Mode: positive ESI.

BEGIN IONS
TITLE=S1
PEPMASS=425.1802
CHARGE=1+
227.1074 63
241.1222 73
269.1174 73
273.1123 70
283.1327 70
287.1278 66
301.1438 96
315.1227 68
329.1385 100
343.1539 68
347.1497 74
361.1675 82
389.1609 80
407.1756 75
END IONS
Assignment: The ion is C21H29O9+. Confidence 0.95. Elutes at 5.7 min.
Annotated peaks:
- 227.1074 C15H15O2+
- 241.1222 C16H17O2+
- 273.1123 C16H17O4+
- 283.1327 C18H19O3+
- 287.1278 C17H19O4+
- 301.1438 C18H21O4+
- 315.1227 C18H19O5+
- 329.1385 C19H21O5+ (loss of C2H8O4)
- 343.1539 C20H23O5+ (loss of CH6O4)
- 347.1497 C19H23O6+ (loss of C2H6O3)

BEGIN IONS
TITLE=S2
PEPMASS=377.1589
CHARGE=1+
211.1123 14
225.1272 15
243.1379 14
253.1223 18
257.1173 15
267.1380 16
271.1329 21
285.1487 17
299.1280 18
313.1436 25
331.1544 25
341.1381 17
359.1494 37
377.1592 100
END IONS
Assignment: The ion is C20H25O7+. Confidence 1.00. Elutes at 5.8 min.
Annotated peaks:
- 211.1123 C15H15O+
- 225.1272 C16H17O+
- 243.1379 C16H19O2+
- 253.1223 C17H17O2+
- 257.1173 C16H17O3+
- 267.1380 C18H19O2+
- 271.1329 C17H19O3+
- 285.1487 C18H21O3+ (loss of C2H4O4)
- 299.1280 C18H19O4+ (loss of C2H6O3)
- 313.1436 C19H21O4+ (loss of CH2O2 + H2O)
- 331.1544 C19H23O5+ (loss of CH2O2)
- 341.1381 C20H21O5+ (loss of 2 H2O)
- 359.1494 C20H23O6+ (loss of H2O)
- 377.1592 precursor

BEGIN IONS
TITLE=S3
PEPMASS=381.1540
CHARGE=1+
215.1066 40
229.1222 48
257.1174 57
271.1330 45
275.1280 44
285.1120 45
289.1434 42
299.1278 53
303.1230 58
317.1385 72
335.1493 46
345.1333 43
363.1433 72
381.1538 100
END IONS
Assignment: The ion is C19H25O8+. Confidence 1.00. Elutes at 5.8 min.
Annotated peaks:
- 215.1066 C14H15O2+
- 229.1222 C15H17O2+
- 257.1174 C16H17O3+
- 271.1330 C17H19O3+
- 275.1280 C16H19O4+
- 285.1120 C17H17O4+ (loss of C2H8O4)
- 289.1434 C17H21O4+ (loss of C2H4O4)
- 299.1278 C18H19O4+ (loss of CH6O4)
- 303.1230 C17H19O5+ (loss of C2H6O3)
- 317.1385 C18H21O5+ (loss of CH2O2 + H2O)
- 335.1493 C18H23O6+ (loss of CH2O2)
- 345.1333 C19H21O6+ (loss of 2 H2O)
- 363.1433 C19H23O7+ (loss of H2O)
- 381.1538 precursor

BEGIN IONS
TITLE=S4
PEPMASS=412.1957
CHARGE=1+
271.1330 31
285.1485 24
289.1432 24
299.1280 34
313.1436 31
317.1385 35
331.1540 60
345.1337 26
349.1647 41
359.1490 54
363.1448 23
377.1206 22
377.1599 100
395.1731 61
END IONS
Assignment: Likely formula C20H26O8 ([M+NH4]+, ion C20H30NO8+). Confidence 0.98. Elutes at 5.8 min.
Annotated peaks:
- 271.1330 C17H19O3+
- 285.1485 C18H21O3+
- 289.1432 C17H21O4+
- 299.1280 C18H19O4+
- 313.1436 C19H21O4+ (loss of CH9NO4)
- 317.1385 C18H21O5+ (loss of C2H9NO3)
- 331.1540 C19H23O5+ (loss of CH7NO3)
- 345.1337 C19H21O6+ (loss of CH9NO2)
- 349.1647 C19H25O6+ (loss of CH5NO2)
- 359.1490 C20H23O6+ (loss of 2 H2O + NH3)
- 363.1448 C19H23O7+ (loss of CH7NO)
- 377.1599 C20H25O7+ (loss of H2O + NH3)

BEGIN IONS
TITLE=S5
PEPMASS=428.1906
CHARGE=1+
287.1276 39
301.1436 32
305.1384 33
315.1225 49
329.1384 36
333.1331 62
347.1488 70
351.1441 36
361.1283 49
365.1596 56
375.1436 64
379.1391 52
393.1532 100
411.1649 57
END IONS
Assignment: Likely formula C20H26O9 ([M+NH4]+, ion C20H30NO9+). Confidence 0.97. Elutes at 5.8 min.
Annotated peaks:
- 287.1276 C17H19O4+
- 301.1436 C18H21O4+
- 305.1384 C17H21O5+
- 315.1225 C18H19O5+
- 329.1384 C19H21O5+ (loss of CH9NO4)
- 333.1331 C18H21O6+ (loss of C2H9NO3)
- 347.1488 C19H23O6+ (loss of CH7NO3)
- 351.1441 C18H23O7+ (loss of C2H7NO2)
- 361.1283 C19H21O7+ (loss of CH9NO2)
- 365.1596 C19H25O7+ (loss of CH5NO2)
- 375.1436 C20H23O7+ (loss of 2 H2O + NH3)
- 379.1391 C19H23O8+ (loss of CH7NO)
- 393.1532 C20H25O8+ (loss of H2O + NH3)
- 411.1649 C20H27O9+ (loss of NH3)

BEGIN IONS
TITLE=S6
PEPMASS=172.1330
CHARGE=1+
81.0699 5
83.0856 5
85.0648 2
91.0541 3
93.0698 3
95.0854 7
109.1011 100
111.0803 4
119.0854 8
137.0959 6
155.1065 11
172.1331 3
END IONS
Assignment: Likely formula C9H14O2 ([M+NH4]+, ion C9H18NO2+). Confidence 0.83. Elutes at 5.8 min.
Annotated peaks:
- 81.0699 C6H9+ (loss of C3H9NO2)
- 83.0856 C6H11+ (loss of C3H7NO2)
- 95.0854 C7H11+ (loss of C2H7NO2)
- 109.1011 C8H13+ (loss of CH5NO2)
- 119.0854 C9H11+ (loss of 2 H2O + NH3)
- 137.0959 C9H13O+ (loss of H2O + NH3)
- 155.1065 C9H15O2+ (loss of NH3)
- 172.1331 precursor

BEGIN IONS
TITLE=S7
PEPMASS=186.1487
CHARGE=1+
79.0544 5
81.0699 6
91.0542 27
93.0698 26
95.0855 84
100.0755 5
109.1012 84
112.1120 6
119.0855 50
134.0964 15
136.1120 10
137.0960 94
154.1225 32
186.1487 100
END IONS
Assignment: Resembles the [M+H]+ spectrum of gabapentin (NCC1(CC(=O)O)CCCCC1, m/z 172.1332); the precursor differs by +CH2. Likely C10H19NO2, observed as [M+H]+. The formula is firmer than the structure. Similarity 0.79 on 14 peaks. Elutes at 5.9 min.
Annotated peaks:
- 79.0544 C6H7+
- 81.0699 C6H9+
- 91.0542 C7H7+ (loss of C3H13NO2)
- 93.0698 C7H9+ (loss of C3H11NO2)
- 95.0855 C7H11+ (loss of C3H9NO2)
- 109.1012 C8H13+ (loss of C2H7NO2)
- 112.1120 C7H14N+ (loss of C3H6O2)
- 119.0855 C9H11+ (loss of CH9NO2)
- 136.1120 C9H14N+ (loss of CH6O2)
- 137.0960 C9H13O+ (loss of CH7NO)
- 154.1225 C9H16NO+ (loss of CH4O)
- 186.1487 precursor

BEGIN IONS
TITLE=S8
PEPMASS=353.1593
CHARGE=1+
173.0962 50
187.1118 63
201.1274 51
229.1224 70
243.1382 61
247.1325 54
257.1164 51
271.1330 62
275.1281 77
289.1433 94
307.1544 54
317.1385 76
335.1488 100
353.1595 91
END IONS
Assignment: Likely formula C18H24O7 ([M+H]+, ion C18H25O7+). Confidence 0.90. Elutes at 5.9 min.
Annotated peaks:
- 173.0962 C12H13O+
- 187.1118 C13H15O+
- 201.1274 C14H17O+
- 229.1224 C15H17O2+
- 243.1382 C16H19O2+
- 247.1325 C15H19O3+
- 257.1164 C16H17O3+ (loss of C2H8O4)
- 271.1330 C17H19O3+ (loss of CH6O4)
- 275.1281 C16H19O4+ (loss of C2H6O3)
- 289.1433 C17H21O4+ (loss of CH2O2 + H2O)
- 307.1544 C17H23O5+ (loss of CH2O2)
- 317.1385 C18H21O5+ (loss of 2 H2O)
- 335.1488 C18H23O6+ (loss of H2O)
- 353.1595 precursor

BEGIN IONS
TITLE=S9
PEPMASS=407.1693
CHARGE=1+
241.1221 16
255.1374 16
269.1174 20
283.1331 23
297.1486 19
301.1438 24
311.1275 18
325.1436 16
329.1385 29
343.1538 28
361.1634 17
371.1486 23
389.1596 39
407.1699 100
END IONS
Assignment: The ion is C21H27O8+. Confidence 1.00. Elutes at 5.9 min.
Annotated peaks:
- 241.1221 C16H17O2+
- 255.1374 C17H19O2+
- 269.1174 C17H17O3+
- 283.1331 C18H19O3+
- 297.1486 C19H21O3+
- 301.1438 C18H21O4+
- 311.1275 C19H19O4+ (loss of C2H8O4)
- 325.1436 C20H21O4+ (loss of CH6O4)
- 329.1385 C19H21O5+ (loss of C2H6O3)
- 343.1538 C20H23O5+ (loss of CH2O2 + H2O)
- 371.1486 C21H23O6+ (loss of 2 H2O)
- 389.1596 C21H25O7+ (loss of H2O)
- 407.1699 precursor

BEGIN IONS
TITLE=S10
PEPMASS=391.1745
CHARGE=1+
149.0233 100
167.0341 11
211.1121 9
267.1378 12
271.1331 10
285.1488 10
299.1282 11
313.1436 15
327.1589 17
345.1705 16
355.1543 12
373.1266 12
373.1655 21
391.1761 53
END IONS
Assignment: The ion is C21H27O7+. Confidence 1.00. Elutes at 6.0 min.
Annotated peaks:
- 149.0233 C8H5O3+
- 167.0341 C8H7O4+
- 211.1121 C15H15O+
- 267.1378 C18H19O2+
- 271.1331 C17H19O3+
- 285.1488 C18H21O3+
- 299.1282 C18H19O4+ (loss of C3H8O3)
- 313.1436 C19H21O4+ (loss of C2H6O3)
- 327.1589 C20H23O4+ (loss of CH2O2 + H2O)
- 345.1705 C20H25O5+ (loss of CH2O2)
- 355.1543 C21H23O5+ (loss of 2 H2O)
- 373.1655 C21H25O6+ (loss of H2O)
- 391.1761 precursor

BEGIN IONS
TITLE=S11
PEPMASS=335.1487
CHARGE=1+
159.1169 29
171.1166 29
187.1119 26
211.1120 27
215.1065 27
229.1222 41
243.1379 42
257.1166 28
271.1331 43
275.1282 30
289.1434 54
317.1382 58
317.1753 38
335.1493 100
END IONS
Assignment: The ion is C18H23O6+. Confidence 1.00. Elutes at 6.0 min.
Annotated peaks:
- 159.1169 C12H15+
- 171.1166 C13H15+
- 187.1119 C13H15O+
- 211.1120 C15H15O+
- 215.1065 C14H15O2+
- 229.1222 C15H17O2+
- 243.1379 C16H19O2+ (loss of C2H4O4)
- 257.1166 C16H17O3+ (loss of C2H6O3)
- 271.1331 C17H19O3+ (loss of CH2O2 + H2O)
- 275.1282 C16H19O4+ (loss of C2H4O2)
- 289.1434 C17H21O4+ (loss of CH2O2)
- 317.1382 C18H21O5+ (loss of H2O)
- 335.1493 precursor

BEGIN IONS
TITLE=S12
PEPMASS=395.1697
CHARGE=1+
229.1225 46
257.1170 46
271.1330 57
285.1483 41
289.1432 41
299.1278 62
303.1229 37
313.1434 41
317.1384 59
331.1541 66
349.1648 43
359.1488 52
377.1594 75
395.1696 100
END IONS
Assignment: The ion is C20H27O8+. Confidence 1.00. Elutes at 6.1 min.
Annotated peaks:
- 229.1225 C15H17O2+
- 257.1170 C16H17O3+
- 271.1330 C17H19O3+
- 285.1483 C18H21O3+
- 289.1432 C17H21O4+
- 299.1278 C18H19O4+ (loss of C2H8O4)
- 303.1229 C17H19O5+ (loss of C3H8O3)
- 313.1434 C19H21O4+ (loss of CH6O4)
- 317.1384 C18H21O5+ (loss of C2H6O3)
- 331.1541 C19H23O5+ (loss of CH2O2 + H2O)
- 349.1648 C19H25O6+ (loss of CH2O2)
- 359.1488 C20H23O6+ (loss of 2 H2O)
- 377.1594 C20H25O7+ (loss of H2O)
- 395.1696 precursor

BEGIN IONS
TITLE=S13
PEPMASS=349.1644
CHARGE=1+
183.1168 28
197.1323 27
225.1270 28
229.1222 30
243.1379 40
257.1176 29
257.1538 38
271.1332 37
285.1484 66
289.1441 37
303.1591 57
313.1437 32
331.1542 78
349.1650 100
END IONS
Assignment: The ion is C19H25O6+. Confidence 1.00. Elutes at 6.1 min.
Annotated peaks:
- 183.1168 C14H15+
- 197.1323 C15H17+
- 225.1270 C16H17O+
- 229.1222 C15H17O2+
- 243.1379 C16H19O2+
- 257.1176 C16H17O3+ (loss of C3H8O3)
- 257.1538 C17H21O2+ (loss of C2H4O4)
- 271.1332 C17H19O3+ (loss of C2H6O3)
- 285.1484 C18H21O3+ (loss of CH2O2 + H2O)
- 289.1441 C17H21O4+ (loss of C2H4O2)
- 303.1591 C18H23O4+ (loss of CH2O2)
- 313.1437 C19H21O4+ (loss of 2 H2O)
- 331.1542 C19H23O5+ (loss of H2O)
- 349.1650 precursor

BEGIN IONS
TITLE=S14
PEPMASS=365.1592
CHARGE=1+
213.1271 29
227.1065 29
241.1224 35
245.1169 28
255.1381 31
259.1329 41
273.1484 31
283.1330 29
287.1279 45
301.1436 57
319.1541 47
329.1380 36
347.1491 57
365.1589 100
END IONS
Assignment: The ion is C19H25O7+. Confidence 1.00. Elutes at 6.1 min.
Annotated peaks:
- 213.1271 C15H17O+
- 227.1065 C15H15O2+
- 241.1224 C16H17O2+
- 245.1169 C15H17O3+
- 255.1381 C17H19O2+
- 259.1329 C16H19O3+
- 273.1484 C17H21O3+ (loss of C2H4O4)
- 283.1330 C18H19O3+ (loss of CH6O4)
- 287.1279 C17H19O4+ (loss of C2H6O3)
- 301.1436 C18H21O4+ (loss of CH2O2 + H2O)
- 319.1541 C18H23O5+ (loss of CH2O2)
- 329.1380 C19H21O5+ (loss of 2 H2O)
- 347.1491 C19H23O6+ (loss of H2O)
- 365.1589 precursor

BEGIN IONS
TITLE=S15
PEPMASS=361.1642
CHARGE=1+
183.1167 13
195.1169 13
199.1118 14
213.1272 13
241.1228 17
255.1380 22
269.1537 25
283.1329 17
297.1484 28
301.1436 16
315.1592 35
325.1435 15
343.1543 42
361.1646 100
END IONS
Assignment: The ion is C20H25O6+. Confidence 1.00. Elutes at 6.1 min.
Annotated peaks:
- 183.1167 C14H15+
- 195.1169 C15H15+
- 199.1118 C14H15O+
- 213.1272 C15H17O+
- 241.1228 C16H17O2+
- 255.1380 C17H19O2+
- 269.1537 C18H21O2+ (loss of C2H4O4)
- 283.1329 C18H19O3+ (loss of C2H6O3)
- 297.1484 C19H21O3+ (loss of CH2O2 + H2O)
- 301.1436 C18H21O4+ (loss of C2H4O2)
- 315.1592 C19H23O4+ (loss of CH2O2)
- 325.1435 C20H21O4+ (loss of 2 H2O)
- 343.1543 C20H23O5+ (loss of H2O)
- 361.1646 precursor

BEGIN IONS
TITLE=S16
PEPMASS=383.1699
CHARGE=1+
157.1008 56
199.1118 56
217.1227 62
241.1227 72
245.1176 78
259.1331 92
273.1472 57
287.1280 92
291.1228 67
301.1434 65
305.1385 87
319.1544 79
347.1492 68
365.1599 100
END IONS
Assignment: Likely formula C19H26O8 ([M+H]+, ion C19H27O8+). Confidence 0.96. Elutes at 6.2 min.
Annotated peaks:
- 157.1008 C12H13+
- 199.1118 C14H15O+
- 217.1227 C14H17O2+
- 241.1227 C16H17O2+
- 245.1176 C15H17O3+
- 259.1331 C16H19O3+
- 287.1280 C17H19O4+ (loss of C2H8O4)
- 291.1228 C16H19O5+ (loss of C3H8O3)
- 301.1434 C18H21O4+ (loss of CH6O4)
- 305.1385 C17H21O5+ (loss of C2H6O3)
- 319.1544 C18H23O5+ (loss of CH2O2 + H2O)
- 347.1492 C19H23O6+ (loss of 2 H2O)
- 365.1599 C19H25O7+ (loss of H2O)

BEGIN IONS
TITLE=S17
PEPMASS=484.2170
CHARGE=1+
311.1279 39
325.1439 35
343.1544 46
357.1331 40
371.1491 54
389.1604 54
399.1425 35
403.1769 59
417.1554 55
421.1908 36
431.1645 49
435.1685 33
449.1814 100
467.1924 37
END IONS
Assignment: Likely formula C23H30O10 ([M+NH4]+, ion C23H34NO10+). Confidence 0.94. Elutes at 6.3 min.
Annotated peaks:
- 325.1439 C20H21O4+
- 343.1544 C20H23O5+
- 357.1331 C20H21O6+
- 371.1491 C21H23O6+
- 389.1604 C21H25O7+ (loss of C2H9NO3)
- 417.1554 C22H25O8+ (loss of CH9NO2)
- 449.1814 C23H29O9+ (loss of H2O + NH3)
- 467.1924 C23H31O10+ (loss of NH3)

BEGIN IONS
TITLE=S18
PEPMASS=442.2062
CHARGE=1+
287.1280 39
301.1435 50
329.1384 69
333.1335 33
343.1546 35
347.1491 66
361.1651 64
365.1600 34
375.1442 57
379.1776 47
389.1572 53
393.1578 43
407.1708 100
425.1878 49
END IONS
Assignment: Likely formula C21H28O9 ([M+NH4]+, ion C21H32NO9+). Confidence 0.94. Elutes at 6.3 min.
Annotated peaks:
- 301.1435 C18H21O4+
- 329.1384 C19H21O5+
- 333.1335 C18H21O6+
- 343.1546 C20H23O5+ (loss of CH9NO4)
- 347.1491 C19H23O6+ (loss of C2H9NO3)
- 361.1651 C20H25O6+ (loss of CH7NO3)
- 365.1600 C19H25O7+ (loss of C2H7NO2)
- 375.1442 C20H23O7+ (loss of CH9NO2)
- 407.1708 C21H27O8+ (loss of H2O + NH3)

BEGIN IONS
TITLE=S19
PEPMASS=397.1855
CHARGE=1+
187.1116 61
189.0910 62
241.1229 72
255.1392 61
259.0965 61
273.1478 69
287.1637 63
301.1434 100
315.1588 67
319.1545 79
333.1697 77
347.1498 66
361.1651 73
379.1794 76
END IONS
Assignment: Likely formula C20H28O8 ([M+H]+, ion C20H29O8+). Confidence 0.94. Elutes at 6.4 min.
Annotated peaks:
- 187.1116 C13H15O+
- 189.0910 C12H13O2+
- 273.1478 C17H21O3+
- 287.1637 C18H23O3+
- 301.1434 C18H21O4+ (loss of C2H8O4)
- 315.1588 C19H23O4+ (loss of CH6O4)
- 319.1545 C18H23O5+ (loss of C2H6O3)
- 333.1697 C19H25O5+ (loss of CH2O2 + H2O)
- 347.1498 C19H23O6+ (loss of CH6O2)
- 361.1651 C20H25O6+ (loss of 2 H2O)

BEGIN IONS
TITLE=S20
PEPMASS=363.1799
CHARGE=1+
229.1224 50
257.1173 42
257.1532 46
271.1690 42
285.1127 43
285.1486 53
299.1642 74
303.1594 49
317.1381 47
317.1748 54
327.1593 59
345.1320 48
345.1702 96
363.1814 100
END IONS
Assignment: The ion is C20H27O6+. Confidence 1.00. Elutes at 6.5 min.
Annotated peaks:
- 229.1224 C15H17O2+
- 257.1173 C16H17O3+
- 257.1532 C17H21O2+
- 271.1690 C18H23O2+ (loss of C2H4O4)
- 285.1127 C17H17O4+ (loss of C3H10O2)
- 285.1486 C18H21O3+ (loss of C2H6O3)
- 299.1642 C19H23O3+ (loss of CH2O2 + H2O)
- 303.1594 C18H23O4+ (loss of C2H4O2)
- 317.1381 C18H21O5+ (loss of C2H6O)
- 317.1748 C19H25O4+ (loss of CH2O2)
- 327.1593 C20H23O4+ (loss of 2 H2O)
- 345.1702 C20H25O5+ (loss of H2O)
- 363.1814 precursor

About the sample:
Source given for the study: environmental samples
Mass spectrometer: Q Exactive
Extract: solid phase extraction (PPL), methanol
Method: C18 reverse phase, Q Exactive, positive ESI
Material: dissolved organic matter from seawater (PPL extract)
Title: Lab ETNP 2017 and 2018
Keywords: DOM, marine metabolomes
